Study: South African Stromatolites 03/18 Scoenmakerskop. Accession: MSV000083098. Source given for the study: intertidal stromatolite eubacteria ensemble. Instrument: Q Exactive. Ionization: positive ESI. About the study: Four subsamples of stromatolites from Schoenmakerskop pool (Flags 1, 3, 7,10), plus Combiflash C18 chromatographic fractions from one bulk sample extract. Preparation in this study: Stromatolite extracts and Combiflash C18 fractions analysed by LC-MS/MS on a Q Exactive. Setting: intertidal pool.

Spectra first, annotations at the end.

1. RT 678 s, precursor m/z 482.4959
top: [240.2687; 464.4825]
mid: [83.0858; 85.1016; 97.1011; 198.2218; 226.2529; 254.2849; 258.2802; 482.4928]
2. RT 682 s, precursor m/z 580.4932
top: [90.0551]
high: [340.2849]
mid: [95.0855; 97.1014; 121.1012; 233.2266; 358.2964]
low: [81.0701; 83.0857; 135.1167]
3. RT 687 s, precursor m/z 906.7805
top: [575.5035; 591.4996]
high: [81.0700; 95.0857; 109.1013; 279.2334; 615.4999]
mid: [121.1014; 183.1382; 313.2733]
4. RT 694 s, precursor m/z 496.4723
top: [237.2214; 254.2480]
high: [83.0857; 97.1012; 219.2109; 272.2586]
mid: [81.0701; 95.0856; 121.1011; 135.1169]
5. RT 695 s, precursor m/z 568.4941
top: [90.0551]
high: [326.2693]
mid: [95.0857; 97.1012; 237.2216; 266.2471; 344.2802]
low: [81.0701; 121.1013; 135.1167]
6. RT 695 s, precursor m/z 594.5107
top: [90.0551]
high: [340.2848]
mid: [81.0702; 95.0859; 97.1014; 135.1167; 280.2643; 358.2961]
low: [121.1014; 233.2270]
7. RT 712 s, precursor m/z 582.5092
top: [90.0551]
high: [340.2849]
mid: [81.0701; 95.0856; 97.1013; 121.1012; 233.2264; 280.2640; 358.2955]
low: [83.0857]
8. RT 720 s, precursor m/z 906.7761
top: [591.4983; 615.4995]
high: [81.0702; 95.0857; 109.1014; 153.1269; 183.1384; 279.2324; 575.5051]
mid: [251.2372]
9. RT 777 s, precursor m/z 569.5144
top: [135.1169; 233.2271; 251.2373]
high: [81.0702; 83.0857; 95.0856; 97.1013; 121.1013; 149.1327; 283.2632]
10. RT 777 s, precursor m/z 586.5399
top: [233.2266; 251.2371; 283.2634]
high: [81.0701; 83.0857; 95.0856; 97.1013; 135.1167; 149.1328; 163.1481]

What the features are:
1 (482.4959): Composition C31H64NO2+; not identified further.
Assigned peaks: 83.0858 C6H11+ | 85.1016 C6H13+ | 97.1011 C7H13+ | 198.2218 C13H28N+ | 226.2529 C15H32N+ | 240.2687 C16H34N+ | 254.2849 C17H36N+ | 258.2802 C16H36NO+ | 464.4825 C31H62NO+ loss of H2O | 482.4928 C31H64NO2+ (precursor)
2 (580.4932): C35H66NO5+; most likely C35H65NO5 as [M+H]+. No structure assigned. Class: Carboxylic acids and derivatives.
Candidates for C35H65NO5 [M+H]+, with the chance of each: COC(=O)CNC(=O)CC(CCCCCCCCCCCC(C)C)OC(=O)CCC=CCCCCCCCC(C)C 0.46 | not listed 0.54
Assigned peaks: 81.0701 C6H9+ | 83.0857 C6H11+ | 90.0551 C3H8NO2+ | 95.0855 C7H11+ | 97.1014 C7H13+ | 121.1012 C9H13+ | 135.1167 C10H15+ | 233.2266 C17H29+ | 340.2849 C20H38NO3+ | 358.2964 C20H40NO4+
3 (906.7805): Best ion formula, uncertain: C55H104NO8+.
Assigned peaks: 81.0700 C6H9+ | 95.0857 C7H11+ | 109.1013 C8H13+ | 121.1014 C9H13+ | 183.1382 C11H19O2+ | 279.2334 C18H31O2+ | 313.2733 C19H37O3+ | 575.5035 C37H67O4+ | 591.4996 C37H67O5+
4 (496.4723): Composition C31H62NO3+; not identified further.
Assigned peaks: 81.0701 C6H9+ | 83.0857 C6H11+ | 95.0856 C7H11+ | 97.1012 C7H13+ | 121.1011 C9H13+ | 135.1169 C10H15+ | 219.2109 C16H27+ | 237.2214 C16H29O+ | 254.2480 C16H32NO+ | 272.2586 C16H34NO2+
5 (568.4941): Composition C34H66NO5+; not identified further. Class: Carboxylic acids and derivatives.
Assigned peaks: 81.0701 C6H9+ | 90.0551 C3H8NO2+ | 95.0857 C7H11+ | 97.1012 C7H13+ | 121.1013 C9H13+ | 135.1167 C10H15+ | 237.2216 C16H29O+ | 266.2471 C17H32NO+ | 326.2693 C19H36NO3+ | 344.2802 C19H38NO4+
6 (594.5107): C36H68NO5+; most likely C36H67NO5 as [M+H]+. No structure assigned.
Candidates for C36H67NO5 [M+H]+, with the chance of each: COC(=O)CNC(=O)CC(CCCCCCCCCCCC(C)C)OC(=O)CCC=CCCCCCCCCC(C)C (in silico) 0.19 | not listed 0.81
Assigned peaks: 81.0702 C6H9+ | 90.0551 C3H8NO2+ | 95.0859 C7H11+ | 97.1014 C7H13+ | 121.1014 C9H13+ | 135.1167 C10H15+ | 233.2270 C17H29+ | 280.2643 C18H34NO+ | 340.2848 C20H38NO3+ | 358.2961 C20H40NO4+
7 (582.5092): Composition C35H68NO5+; not identified further. Class: Carboxylic acids and derivatives.
Assigned peaks: 81.0701 C6H9+ | 83.0857 C6H11+ | 90.0551 C3H8NO2+ | 95.0856 C7H11+ | 97.1013 C7H13+ | 121.1012 C9H13+ | 233.2264 C17H29+ | 280.2640 C18H34NO+ | 340.2849 C20H38NO3+ | 358.2955 C20H40NO4+
8 (906.7761): Best ion formula, uncertain: C55H104NO8+.
Assigned peaks: 81.0702 C6H9+ | 95.0857 C7H11+ | 109.1014 C8H13+ | 153.1269 C10H17O+ | 183.1384 C11H19O2+ | 251.2372 C17H31O+ | 279.2324 C18H31O2+ | 575.5051 C37H67O4+ | 591.4983 C37H67O5+
9 (569.5144): Best ion formula, uncertain: C35H69O5+.
Assigned peaks: 81.0702 C6H9+ | 83.0857 C6H11+ | 95.0856 C7H11+ | 97.1013 C7H13+ | 121.1013 C9H13+ | 135.1169 C10H15+ | 149.1327 C11H17+ | 233.2271 C17H29+ | 251.2373 C17H31O+ | 283.2632 C18H35O2+
10 (586.5399): C35H72NO5+; most likely C35H68O5 as [M+NH4]+. No structure assigned. Class: Fatty Acyls.
Assigned peaks: 81.0701 C6H9+ | 83.0857 C6H11+ | 95.0856 C7H11+ | 97.1013 C7H13+ | 135.1167 C10H15+ | 149.1328 C11H17+ | 163.1481 C12H19+ | 233.2266 C17H29+ | 251.2371 C17H31O+ | 283.2634 C18H35O2+
